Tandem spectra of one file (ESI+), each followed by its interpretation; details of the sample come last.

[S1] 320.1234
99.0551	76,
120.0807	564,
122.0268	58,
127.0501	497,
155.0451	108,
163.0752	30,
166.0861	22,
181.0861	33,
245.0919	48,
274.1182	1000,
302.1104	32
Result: Ion C15H18N3O5+, likely [M+H]+ of C15H17N3O5; structure open. Likely class: Carboxylic acids and derivatives. Observed at 8.8 min.
Ranked candidates for C15H17N3O5 [M+H]+: CN1CC(=O)N(CC(=O)NC(Cc2ccccc2)C(=O)O)C1=O 0.45; other 0.55

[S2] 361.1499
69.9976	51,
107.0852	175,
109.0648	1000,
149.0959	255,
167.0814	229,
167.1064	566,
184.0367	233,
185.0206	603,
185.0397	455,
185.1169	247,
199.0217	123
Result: The ion is C17H21N4O5+. Another ion of the same compound would help confirm this. Observed at 8.8 min.

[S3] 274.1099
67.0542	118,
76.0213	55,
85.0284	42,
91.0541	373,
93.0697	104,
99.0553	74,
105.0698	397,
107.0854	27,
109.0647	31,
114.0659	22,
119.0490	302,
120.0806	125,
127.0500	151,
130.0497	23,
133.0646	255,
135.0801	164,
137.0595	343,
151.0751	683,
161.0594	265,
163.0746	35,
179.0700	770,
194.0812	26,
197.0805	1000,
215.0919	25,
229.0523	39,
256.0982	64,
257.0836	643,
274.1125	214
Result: Ion formula probably C12H20NO4S+. Observed at 8.8 min.

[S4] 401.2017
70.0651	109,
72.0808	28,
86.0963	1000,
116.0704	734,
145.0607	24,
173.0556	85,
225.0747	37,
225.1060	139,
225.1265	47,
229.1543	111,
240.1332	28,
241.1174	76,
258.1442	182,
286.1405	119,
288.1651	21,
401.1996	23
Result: Ion C17H29N4O7+, likely [M+H]+ of C17H28N4O7; structure open. Observed at 8.8 min.

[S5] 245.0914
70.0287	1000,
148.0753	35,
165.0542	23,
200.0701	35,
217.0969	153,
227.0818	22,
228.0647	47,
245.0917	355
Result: The ion is C13H13N2O3+. Observed at 8.8 min.

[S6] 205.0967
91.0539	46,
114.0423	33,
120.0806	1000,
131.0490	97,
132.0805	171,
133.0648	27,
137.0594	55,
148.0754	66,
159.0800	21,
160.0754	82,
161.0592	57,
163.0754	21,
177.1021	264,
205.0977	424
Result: The ion is C11H13N2O2+. Likely class: Carboxylic acids and derivatives. Observed at 8.8 min.

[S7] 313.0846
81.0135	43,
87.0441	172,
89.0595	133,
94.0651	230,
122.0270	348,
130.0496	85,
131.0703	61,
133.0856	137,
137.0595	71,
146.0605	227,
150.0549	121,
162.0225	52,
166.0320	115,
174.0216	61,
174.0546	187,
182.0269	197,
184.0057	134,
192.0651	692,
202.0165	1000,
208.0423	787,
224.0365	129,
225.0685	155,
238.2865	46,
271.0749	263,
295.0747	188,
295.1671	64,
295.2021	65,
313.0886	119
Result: Ion C13H17N2O5S+, likely [M+H]+ of C13H16N2O5S; structure open. Likely class: Carboxylic acids and derivatives. Observed at 8.8 min.

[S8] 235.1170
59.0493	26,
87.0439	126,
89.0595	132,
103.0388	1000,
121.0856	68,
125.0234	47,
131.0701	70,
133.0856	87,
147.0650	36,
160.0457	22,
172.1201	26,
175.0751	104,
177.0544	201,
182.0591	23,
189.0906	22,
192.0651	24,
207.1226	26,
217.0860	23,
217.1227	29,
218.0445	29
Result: The ion is C10H19O6+. Observed at 8.9 min.
Ranked candidates: O=C1COCCOCCOCCOCCO1 as [M+H]+ (in silico) 0.12; O=C(CO)OCCOCCOCCOCCO as [M+H-H2O]+ 0.05; other 0.83

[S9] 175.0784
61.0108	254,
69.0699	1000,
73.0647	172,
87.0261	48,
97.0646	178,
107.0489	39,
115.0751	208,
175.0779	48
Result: The ion is C8H15O2S+. Observed at 8.9 min.

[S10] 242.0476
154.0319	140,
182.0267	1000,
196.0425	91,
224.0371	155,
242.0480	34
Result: Ion C10H12NO4S+, likely [M+H]+ of C10H11NO4S; structure open. Observed at 8.9 min.
Ranked candidates for C10H11NO4S [M+H]+: 2-(5-acetamido-2-hydroxyphenyl)sulfanylacetic acid, CC(=O)Nc1ccc(O)c(SCC(=O)O)c1 0.50; other 0.50

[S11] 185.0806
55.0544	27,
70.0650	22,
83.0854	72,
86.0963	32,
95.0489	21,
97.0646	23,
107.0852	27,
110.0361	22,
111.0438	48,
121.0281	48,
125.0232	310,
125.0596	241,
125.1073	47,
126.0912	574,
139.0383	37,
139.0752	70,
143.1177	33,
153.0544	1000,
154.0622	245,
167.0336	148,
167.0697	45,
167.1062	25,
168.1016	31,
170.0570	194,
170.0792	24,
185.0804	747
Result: Ion C9H13O4+, likely [M+H]+ of C9H12O4; structure open. Observed at 9.0 min.
Ranked candidates for C9H12O4 [M+H]+: 2,4,5-trimethoxyphenol, COc1cc(OC)c(OC)cc1O 0.19; 3,4,5-Trimethoxyphenol, COc1cc(O)cc(OC)c1OC 0.08; other 0.73

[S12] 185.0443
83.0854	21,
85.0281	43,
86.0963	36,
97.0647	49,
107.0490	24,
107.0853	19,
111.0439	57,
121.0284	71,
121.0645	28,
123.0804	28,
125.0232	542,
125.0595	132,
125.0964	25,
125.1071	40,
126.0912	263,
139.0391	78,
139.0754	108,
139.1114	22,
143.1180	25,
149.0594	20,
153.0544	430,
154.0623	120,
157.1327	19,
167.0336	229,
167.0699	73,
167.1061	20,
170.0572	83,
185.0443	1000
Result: The ion is C8H9O5+. Observed at 9.0 min.

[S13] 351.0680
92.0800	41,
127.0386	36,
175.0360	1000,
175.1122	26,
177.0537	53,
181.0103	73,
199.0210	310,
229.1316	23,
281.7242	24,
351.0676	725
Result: Ion C14H16NaO9+, likely [M+Na]+ of C14H16O9; structure open. Likely class: Organooxygen compounds. Observed at 9.1 min.
Ranked candidates for C14H16O9 [M+Na]+: O=C(O)Cc1cccc(OC2OC(C(=O)O)C(O)C(O)C2O)c1 0.05; CC(=O)c1ccc(OC2OC(C(=O)O)C(O)C(O)C2O)cc1O 0.05; O=C(O)Cc1ccc(OC2OC(C(=O)O)C(O)C(O)C2O)cc1 0.04; other 0.86

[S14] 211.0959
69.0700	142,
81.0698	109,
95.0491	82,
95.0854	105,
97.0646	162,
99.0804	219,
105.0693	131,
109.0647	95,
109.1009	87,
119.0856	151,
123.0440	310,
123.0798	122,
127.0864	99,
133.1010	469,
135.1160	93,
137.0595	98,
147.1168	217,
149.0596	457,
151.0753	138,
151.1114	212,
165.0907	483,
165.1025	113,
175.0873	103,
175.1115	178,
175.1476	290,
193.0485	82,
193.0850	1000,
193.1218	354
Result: Ion C11H15O4+, likely [M+H]+ of C11H14O4; structure open. Observed at 9.1 min.

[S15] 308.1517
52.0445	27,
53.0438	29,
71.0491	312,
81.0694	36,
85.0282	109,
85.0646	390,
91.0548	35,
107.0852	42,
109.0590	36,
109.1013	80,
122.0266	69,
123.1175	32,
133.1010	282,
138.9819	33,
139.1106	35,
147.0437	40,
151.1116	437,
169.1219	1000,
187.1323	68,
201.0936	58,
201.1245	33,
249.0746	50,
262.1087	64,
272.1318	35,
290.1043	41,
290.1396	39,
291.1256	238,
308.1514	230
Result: The ion is C13H26NO5S+. Likely class: Carboxylic acids and derivatives. Observed at 9.1 min.

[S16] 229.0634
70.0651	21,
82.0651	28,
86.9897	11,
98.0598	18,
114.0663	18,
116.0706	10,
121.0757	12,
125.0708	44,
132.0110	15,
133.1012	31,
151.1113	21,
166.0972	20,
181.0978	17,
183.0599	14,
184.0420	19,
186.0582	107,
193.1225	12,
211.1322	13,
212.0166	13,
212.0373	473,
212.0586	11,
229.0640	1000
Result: The ion is C9H13N2O3S+. Likely class: Carboxylic acids and derivatives. Observed at 9.1 min.

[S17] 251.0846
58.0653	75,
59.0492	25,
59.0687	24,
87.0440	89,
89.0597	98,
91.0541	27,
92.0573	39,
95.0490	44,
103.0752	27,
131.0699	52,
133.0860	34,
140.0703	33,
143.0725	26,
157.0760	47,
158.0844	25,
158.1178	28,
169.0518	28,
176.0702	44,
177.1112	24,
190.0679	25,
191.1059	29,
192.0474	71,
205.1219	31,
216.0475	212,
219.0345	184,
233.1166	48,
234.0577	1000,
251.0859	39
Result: The ion is C12H15N2O2S+. Observed at 9.1 min.
Ranked candidates for C12H14N2O2S [M+H]+: 2-amino-3-(5-methylsulfanyl-1H-indol-3-yl)propanoic acid, CSc1ccc2[nH]cc(CC(N)C(=O)O)c2c1 0.11; other 0.89

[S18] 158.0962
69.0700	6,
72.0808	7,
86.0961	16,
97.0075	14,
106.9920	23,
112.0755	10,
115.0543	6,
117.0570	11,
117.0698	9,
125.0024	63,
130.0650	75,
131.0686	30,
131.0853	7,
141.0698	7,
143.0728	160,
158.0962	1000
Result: The ion is C11H12N+. May be an in-source fragment. Observed at 9.1 min.

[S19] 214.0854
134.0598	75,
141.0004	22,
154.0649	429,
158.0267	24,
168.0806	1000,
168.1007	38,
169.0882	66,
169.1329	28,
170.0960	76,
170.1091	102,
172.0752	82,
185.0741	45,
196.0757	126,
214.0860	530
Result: The ion is C13H12NO2+. Observed at 9.2 min.

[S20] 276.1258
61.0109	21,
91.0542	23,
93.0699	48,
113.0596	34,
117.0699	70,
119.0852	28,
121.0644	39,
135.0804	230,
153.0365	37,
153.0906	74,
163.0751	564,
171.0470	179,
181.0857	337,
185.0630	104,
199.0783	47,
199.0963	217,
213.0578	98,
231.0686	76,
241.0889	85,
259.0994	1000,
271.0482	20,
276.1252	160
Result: Ion C12H22NO4S+, likely [M+NH4]+ of C12H18O4S; structure open. Observed at 9.2 min.

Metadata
Species: Homo sapiens
Method: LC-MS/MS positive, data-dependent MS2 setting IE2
Material: urine
Treatment: nonsmokers
Project: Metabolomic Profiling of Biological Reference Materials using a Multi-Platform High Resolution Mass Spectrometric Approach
Keywords: Metabolomics, Biofluid
